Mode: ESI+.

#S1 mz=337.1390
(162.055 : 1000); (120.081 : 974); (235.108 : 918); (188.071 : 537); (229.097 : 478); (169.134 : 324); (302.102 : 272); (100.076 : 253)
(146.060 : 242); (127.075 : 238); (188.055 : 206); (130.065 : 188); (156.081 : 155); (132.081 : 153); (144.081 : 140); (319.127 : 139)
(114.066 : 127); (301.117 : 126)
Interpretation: Fragment formulas: 235.108 C12H15N2O3+, 229.097 C13H13N2O2+, 188.071 C11H10NO2+, 169.134 C9H17N2O+, 162.055 C9H8NO2+, 120.081 C8H10N+. Likely formula C16H20N2O6 ([M+H]+, ion C16H21N2O6+). Elutes at 0.9 min.

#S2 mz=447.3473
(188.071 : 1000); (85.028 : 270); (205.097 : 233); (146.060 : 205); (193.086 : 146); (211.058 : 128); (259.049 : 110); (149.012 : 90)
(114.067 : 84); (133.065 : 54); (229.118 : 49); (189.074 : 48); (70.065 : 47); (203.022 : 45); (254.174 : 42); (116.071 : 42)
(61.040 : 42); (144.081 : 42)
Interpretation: No annotation. Elutes at 0.9 min.

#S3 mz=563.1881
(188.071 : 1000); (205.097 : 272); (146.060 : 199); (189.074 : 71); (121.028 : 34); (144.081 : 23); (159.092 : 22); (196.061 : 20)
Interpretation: Unknown. Elutes at 0.9 min.

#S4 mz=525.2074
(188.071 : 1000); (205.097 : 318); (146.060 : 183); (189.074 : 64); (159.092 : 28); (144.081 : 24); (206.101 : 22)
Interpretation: No confident match or formula. Elutes at 1.0 min.

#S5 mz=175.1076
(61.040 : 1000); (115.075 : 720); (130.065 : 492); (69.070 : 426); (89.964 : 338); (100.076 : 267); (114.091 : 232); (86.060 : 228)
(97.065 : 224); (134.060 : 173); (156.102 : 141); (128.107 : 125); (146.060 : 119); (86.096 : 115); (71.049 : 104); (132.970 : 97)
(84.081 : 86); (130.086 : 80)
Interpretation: Assigned ions: 115.075 C6H11O2+, 69.070 C5H9+. Likely formula C7H14N2O3 ([M+H]+, ion C7H15N2O3+). Elutes at 1.0 min.

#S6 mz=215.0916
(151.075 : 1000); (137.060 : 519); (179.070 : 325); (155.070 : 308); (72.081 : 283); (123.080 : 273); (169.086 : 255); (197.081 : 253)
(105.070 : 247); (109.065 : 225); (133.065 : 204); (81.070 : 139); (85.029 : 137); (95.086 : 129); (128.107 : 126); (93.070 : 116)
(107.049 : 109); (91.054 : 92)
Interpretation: Likely formula C10H14O5 ([M+H]+, ion C10H15O5+). Elutes at 1.1 min.

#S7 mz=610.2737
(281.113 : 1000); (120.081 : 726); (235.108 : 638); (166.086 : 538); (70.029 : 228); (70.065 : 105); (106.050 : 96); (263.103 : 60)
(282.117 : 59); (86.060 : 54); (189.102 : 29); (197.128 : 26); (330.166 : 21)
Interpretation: Peaks explained: 281.113 C13H17N2O5+, 235.108 C12H15N2O3+, 166.086 C9H12NO2+, 120.081 C8H10N+, 70.065 C4H8N+, 70.029 C3H4NO+. The ion is C27H40N5O11+. Elutes at 1.1 min.

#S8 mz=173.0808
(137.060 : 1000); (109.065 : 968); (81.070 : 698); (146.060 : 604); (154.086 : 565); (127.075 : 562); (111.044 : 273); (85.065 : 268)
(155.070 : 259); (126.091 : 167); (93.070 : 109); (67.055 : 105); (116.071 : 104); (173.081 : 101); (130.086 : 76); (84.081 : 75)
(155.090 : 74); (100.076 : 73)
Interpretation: The ion is C8H13O4+. Elutes at 1.1 min.

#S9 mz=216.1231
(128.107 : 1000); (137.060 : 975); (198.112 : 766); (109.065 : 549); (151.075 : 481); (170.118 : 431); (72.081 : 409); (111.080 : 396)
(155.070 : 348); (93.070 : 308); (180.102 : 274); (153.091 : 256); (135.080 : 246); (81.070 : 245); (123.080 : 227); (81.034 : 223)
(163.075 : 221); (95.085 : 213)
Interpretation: Assigned ions: 137.060 C8H9O2+, 128.107 C7H14NO+. The ion is C10H18NO4+. Elutes at 1.2 min.

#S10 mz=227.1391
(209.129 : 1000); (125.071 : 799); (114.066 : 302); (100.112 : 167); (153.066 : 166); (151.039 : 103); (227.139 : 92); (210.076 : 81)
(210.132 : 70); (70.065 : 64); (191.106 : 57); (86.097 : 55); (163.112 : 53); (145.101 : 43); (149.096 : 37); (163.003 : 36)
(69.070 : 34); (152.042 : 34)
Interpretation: Likely formula C11H18N2O3 ([M+H]+, ion C11H19N2O3+). Elutes at 1.2 min.
Candidates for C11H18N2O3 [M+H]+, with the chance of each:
  cyclo(2-Hydroxy-Pro-Leu), CC(C)CC1NC(=O)C2(O)CCCN2C1=O 0.07
  Cyclo-(L-Pro-4-OH-Leu), CC(C)(O)CC1NC(=O)C2CCCN2C1=O 0.06
  something else 0.87

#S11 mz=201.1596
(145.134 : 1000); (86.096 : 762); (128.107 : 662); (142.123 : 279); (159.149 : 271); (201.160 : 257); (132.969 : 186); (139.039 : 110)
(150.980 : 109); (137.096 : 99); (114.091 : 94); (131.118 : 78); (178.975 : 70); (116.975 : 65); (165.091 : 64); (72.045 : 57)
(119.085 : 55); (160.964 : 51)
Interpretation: The ion is C10H21N2O2+. Elutes at 1.2 min.

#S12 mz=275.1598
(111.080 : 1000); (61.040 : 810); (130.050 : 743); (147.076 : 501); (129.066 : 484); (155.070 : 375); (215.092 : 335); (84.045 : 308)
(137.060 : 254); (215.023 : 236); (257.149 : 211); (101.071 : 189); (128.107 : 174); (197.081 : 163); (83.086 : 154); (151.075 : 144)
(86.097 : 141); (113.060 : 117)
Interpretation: Peaks explained: 147.076 C5H11N2O3+, 130.050 C5H8NO3+, 129.066 C5H9N2O2+, 111.080 C7H11O+. Likely formula C12H22N2O5 ([M+H]+, ion C12H23N2O5+). Likely class: Carboxylic acids and derivatives. Elutes at 1.2 min.
Candidates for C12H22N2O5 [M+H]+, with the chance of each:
  N(2)-(3-hydroxy-3-methylhexanoyl)-glutamine, CCCC(C)(O)CC(=O)NC(CCC(N)=O)C(=O)O 0.06
  5-amino-2-(3-hydroxyheptanoylamino)-5-oxopentanoic acid, CCCCC(O)CC(=O)NC(CCC(N)=O)C(=O)O (in silico) 0.04
  something else 0.90

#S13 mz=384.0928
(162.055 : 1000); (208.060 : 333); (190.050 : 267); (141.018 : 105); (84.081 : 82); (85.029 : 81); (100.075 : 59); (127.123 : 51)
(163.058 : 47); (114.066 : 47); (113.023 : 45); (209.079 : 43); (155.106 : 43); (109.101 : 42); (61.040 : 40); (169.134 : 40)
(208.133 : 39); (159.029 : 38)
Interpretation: Likely formula C16H17NO10 ([M+H]+, ion C16H18NO10+). Likely class: Organooxygen compounds. Elutes at 1.2 min.

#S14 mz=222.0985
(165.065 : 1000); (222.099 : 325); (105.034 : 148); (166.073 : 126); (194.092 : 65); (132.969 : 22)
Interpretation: The ion is C9H12N5O2+. Likely class: Pteridines and derivatives. Elutes at 1.3 min.

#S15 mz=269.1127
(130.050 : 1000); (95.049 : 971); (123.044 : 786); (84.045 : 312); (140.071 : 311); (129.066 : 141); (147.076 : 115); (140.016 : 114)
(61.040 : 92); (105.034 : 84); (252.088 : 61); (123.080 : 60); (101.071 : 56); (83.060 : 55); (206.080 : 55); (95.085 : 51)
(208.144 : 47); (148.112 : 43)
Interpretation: Assigned ions: 130.050 C5H8NO3+, 123.044 C7H7O2+, 95.049 C6H7O+. Likely formula C12H16N2O5 ([M+H]+, ion C12H17N2O5+). Likely class: Carboxylic acids and derivatives. Elutes at 1.3 min.

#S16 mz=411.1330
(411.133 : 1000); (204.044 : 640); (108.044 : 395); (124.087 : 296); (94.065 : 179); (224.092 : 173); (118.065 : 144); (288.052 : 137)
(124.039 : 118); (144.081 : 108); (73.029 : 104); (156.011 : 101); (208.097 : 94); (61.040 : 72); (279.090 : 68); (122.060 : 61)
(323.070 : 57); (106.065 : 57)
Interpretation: Likely formula C17H22N4O6S ([M+H]+, ion C17H23N4O6S+). Likely class: Benzene and substituted derivatives. Elutes at 1.4 min.
Candidates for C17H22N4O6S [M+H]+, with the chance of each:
  Cc1cc(C)nc(NS(=O)(=O)c2ccc(NC3OCC(O)C(O)C3O)cc2)n1 (in silico) 0.22
  something else 0.78

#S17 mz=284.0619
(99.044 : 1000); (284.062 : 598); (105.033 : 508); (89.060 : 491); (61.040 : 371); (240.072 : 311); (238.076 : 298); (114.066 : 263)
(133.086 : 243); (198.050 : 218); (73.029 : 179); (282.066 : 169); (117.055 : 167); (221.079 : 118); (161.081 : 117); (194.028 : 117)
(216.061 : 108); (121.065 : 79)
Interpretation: Level 4: C9H9N5O6 | [M+H]+. Elutes at 1.4 min.

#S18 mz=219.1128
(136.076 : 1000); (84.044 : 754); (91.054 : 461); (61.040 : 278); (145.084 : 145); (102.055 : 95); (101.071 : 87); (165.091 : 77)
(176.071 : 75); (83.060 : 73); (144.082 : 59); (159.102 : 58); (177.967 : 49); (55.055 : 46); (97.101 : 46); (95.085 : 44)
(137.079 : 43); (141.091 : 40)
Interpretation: Peaks explained: 136.076 C8H10NO+, 102.055 C4H8NO2+, 91.054 C7H7+, 84.044 C4H6NO+. The ion is C12H15N2O2+. Likely class: Benzene and substituted derivatives. Elutes at 1.5 min.

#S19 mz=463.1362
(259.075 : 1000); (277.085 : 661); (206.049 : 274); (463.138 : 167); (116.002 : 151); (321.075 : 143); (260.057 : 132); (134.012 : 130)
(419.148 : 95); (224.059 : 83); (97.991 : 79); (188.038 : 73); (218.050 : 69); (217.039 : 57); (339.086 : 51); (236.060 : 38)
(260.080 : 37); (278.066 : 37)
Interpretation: Unassigned. Elutes at 1.6 min.

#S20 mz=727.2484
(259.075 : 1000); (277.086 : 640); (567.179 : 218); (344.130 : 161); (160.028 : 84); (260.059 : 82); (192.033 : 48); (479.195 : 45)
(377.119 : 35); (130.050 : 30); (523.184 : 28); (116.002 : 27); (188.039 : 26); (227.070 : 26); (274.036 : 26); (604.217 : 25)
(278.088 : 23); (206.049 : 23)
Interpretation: Not annotated. Elutes at 1.7 min.

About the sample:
Organism or sample type: Homo sapiens
MS platform: Q Exactive
Study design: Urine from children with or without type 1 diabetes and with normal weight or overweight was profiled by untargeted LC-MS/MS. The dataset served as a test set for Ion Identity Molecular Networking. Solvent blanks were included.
This injection: method: C18 RP-UHPLC, positive mode, Q Exactive; material: urine; clinical group: no diabetes, overweight
Project: IIN - Seed Urine Data
Tags: Urine, Diabetes, Human
MassIVE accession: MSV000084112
